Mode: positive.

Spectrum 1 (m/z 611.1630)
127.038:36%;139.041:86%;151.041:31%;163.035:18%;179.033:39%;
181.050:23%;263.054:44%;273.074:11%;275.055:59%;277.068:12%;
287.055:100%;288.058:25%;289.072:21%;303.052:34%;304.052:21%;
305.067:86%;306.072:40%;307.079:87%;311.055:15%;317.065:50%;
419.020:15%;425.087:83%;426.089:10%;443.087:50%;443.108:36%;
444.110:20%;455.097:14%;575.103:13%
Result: Composition C27H31O16+; not identified further. Estimated probability 0.93. RT = 101 s

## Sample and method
Species: Camellia sinensis
Material: green tea
Dataset: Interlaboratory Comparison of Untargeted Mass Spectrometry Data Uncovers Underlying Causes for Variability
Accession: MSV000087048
